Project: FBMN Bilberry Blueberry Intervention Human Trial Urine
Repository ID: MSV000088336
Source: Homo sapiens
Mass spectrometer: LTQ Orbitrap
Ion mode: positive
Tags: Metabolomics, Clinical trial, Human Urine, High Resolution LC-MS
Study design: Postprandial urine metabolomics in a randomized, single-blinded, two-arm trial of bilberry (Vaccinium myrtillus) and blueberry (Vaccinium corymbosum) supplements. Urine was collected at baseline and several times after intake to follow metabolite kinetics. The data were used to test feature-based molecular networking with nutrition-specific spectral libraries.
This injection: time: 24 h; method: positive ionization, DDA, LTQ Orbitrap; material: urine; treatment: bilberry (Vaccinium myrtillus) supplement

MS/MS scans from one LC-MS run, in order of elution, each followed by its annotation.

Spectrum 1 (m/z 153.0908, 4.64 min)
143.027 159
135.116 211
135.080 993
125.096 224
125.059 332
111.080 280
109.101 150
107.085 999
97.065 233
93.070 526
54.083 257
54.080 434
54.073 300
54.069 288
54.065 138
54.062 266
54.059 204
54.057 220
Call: The ion is C9H13O2+.
Fragment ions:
  93.070: C7H9+ (C2H4O2 lost)
  97.065: C6H9O+ (C3H4O lost)
  107.085: C8H11+ (CH2O2 lost)
  109.101: C8H13+ (CO2 lost)
  111.080: C7H11O+ (C2H2O lost)
  125.059: C7H9O2+ (C2H4 lost)
  125.096: C8H13O+ (CO lost)
  135.080: C9H11O+ (H2O lost)
Candidates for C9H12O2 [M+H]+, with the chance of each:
  CC1=CC(=O)CC(C)(C)C1=O (10%)
  6,6-dimethylbicyclo[3.1.1]heptane-2,4-dione, CC1(C)C2CC1C(=O)CC2=O (6%)
  something else (84%)

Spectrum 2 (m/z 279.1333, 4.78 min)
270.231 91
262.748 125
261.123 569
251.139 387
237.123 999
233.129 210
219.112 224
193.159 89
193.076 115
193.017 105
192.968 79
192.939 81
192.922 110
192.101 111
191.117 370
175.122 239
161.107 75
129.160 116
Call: C14H19N2O4+; most likely C14H18N2O4 as [M+H]+. No structure assigned.
Fragment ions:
  161.107: C10H13N2+
  175.122: C11H15N2+
  191.117: C11H15N2O+ (C3H4O3 lost)
  192.101: C11H14NO2+ (C3H5NO2 lost)
  193.076: C13H9N2+ (CH10O4 lost)
  219.112: C12H15N2O2+ (C2H4O2 lost)
  233.129: C13H17N2O2+ (CH2O2 lost)
  237.123: C12H17N2O3+ (C2H2O lost)
  251.139: C13H19N2O3+ (CO lost)
  261.123: C14H17N2O3+ (H2O lost)

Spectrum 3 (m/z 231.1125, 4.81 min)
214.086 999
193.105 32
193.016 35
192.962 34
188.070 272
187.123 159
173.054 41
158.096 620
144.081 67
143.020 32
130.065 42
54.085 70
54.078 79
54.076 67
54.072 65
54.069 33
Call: C13H15N2O2+; most likely C13H14N2O2 as [M+H]+. No structure assigned.
Fragment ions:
  130.065: C9H8N+
  144.081: C10H10N+ (C3H5NO2 lost)
  158.096: C11H12N+ (C2H3NO2 lost)
  187.123: C12H15N2+ (CO2 lost)
  188.070: C11H10NO2+ (C2H5N lost)
  214.086: C13H12NO2+ (NH3 lost)
Candidates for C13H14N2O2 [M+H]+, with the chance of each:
  Tetrahydroharman-3-carboxylic acid, CC1NC(C(=O)O)Cc2c1[nH]c1ccccc21 (11%)
  something else (89%)
